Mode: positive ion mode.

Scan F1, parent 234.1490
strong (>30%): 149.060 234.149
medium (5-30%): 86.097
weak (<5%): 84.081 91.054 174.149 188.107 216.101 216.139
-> Ion formula C14H20NO2+; adduct and structure open. (p = 1.00). RT 0.7 min.
Fragment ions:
84.081 C5H10N+
86.097 C5H12N+
149.060 C9H9O2+ (C5H11N lost)
188.107 C12H14NO+ (C2H6O lost)
216.139 C14H18NO+ (H2O lost)
234.149 precursor

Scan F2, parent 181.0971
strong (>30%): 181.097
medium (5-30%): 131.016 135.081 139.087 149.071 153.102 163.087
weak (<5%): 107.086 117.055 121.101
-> Ion formula C9H13N2O2+; adduct and structure open. (p = 1.00). RT 1.1 min.
Fragment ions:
107.086 C8H11+ (CH2N2O2 lost)
139.087 C7H11N2O+ (C2H2O lost)
149.071 C8H9N2O+ (CH4O lost)
153.102 C8H13N2O+ (CO lost)
163.087 C9H11N2O+ (H2O lost)
181.097 precursor

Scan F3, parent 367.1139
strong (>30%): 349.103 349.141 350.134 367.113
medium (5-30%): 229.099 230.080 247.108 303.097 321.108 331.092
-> Ion formula C16H19N2O8+; adduct and structure open. (p = 0.97). RT 1.1 min.
Fragment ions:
230.080 C13H12NO3+
247.108 C13H15N2O3+
303.097 C15H15N2O5+ (CH2O2 + H2O lost)
321.108 C15H17N2O6+ (CH2O2 lost)
331.092 C16H15N2O6+ (2 H2O lost)
349.103 C16H17N2O7+ (H2O lost)
367.113 precursor

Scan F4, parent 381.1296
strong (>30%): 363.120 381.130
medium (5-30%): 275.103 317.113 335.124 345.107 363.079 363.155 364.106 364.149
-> Ion formula C17H21N2O8+; adduct and structure open. (p = 0.91). RT 1.2 min.
Fragment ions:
275.103 C14H15N2O4+
317.113 C16H17N2O5+ (CH2O2 + H2O lost)
335.124 C16H19N2O6+ (CH2O2 lost)
363.120 C17H19N2O7+ (H2O lost)
381.130 precursor

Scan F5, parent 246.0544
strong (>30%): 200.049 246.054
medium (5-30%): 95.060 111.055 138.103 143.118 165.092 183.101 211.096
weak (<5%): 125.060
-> Best ion formula, uncertain: C8H12N3O4S+. (p = 0.89). RT 1.4 min.
Fragment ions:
95.060 C5H7N2+
111.055 C5H7N2O+
125.060 C7H9O2+
138.103 C7H12N3+
200.049 C7H10N3O2S+ (CH2O2 lost)
246.054 precursor

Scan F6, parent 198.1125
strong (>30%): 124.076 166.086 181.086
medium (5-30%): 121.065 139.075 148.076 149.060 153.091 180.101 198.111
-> Ion formula C10H16NO3+; adduct and structure open. (p = 1.00). RT 1.9 min.
Fragment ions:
121.065 C8H9O+ (C2H7NO2 lost)
124.076 C7H10NO+ (C3H6O2 lost)
139.075 C8H11O2+ (C2H5NO lost)
148.076 C9H10NO+ (CH6O2 lost)
149.060 C9H9O2+ (CH7NO lost)
153.091 C9H13O2+ (CH3NO lost)
166.086 C9H12NO2+ (CH4O lost)
180.101 C10H14NO2+ (H2O lost)
181.086 C10H13O3+ (NH3 lost)
198.111 precursor

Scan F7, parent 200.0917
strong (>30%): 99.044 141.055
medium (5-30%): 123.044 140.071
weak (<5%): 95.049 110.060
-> Ion formula C9H14NO4+; adduct and structure open. (p = 1.00). RT 2.1 min.
Fragment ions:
99.044 C5H7O2+
110.060 C6H8NO+ (C3H6O3 lost)
123.044 C7H7O2+ (C2H7NO2 lost)
140.071 C7H10NO2+ (C2H4O2 lost)
141.055 C7H9O3+ (C2H5NO lost)

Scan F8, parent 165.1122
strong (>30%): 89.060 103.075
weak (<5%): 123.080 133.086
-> Ion formula C7H17O4+; adduct and structure open. Likely class: Organooxygen compounds. (p = 1.00). RT 2.1 min.
Fragment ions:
89.060 C4H9O2+ (C3H8O2 lost)
103.075 C5H11O2+ (C2H6O2 lost)
133.086 C6H13O3+ (CH4O lost)

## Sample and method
Source given for the study: environmental samples
MS platform: Q Exactive
Study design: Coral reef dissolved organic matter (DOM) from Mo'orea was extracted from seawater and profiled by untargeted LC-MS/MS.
Method: Q Exactive LC-MS/MS, PPL extract
Material: seawater DOM (PPL extract)
Setting: coral reef, Mo'orea
Data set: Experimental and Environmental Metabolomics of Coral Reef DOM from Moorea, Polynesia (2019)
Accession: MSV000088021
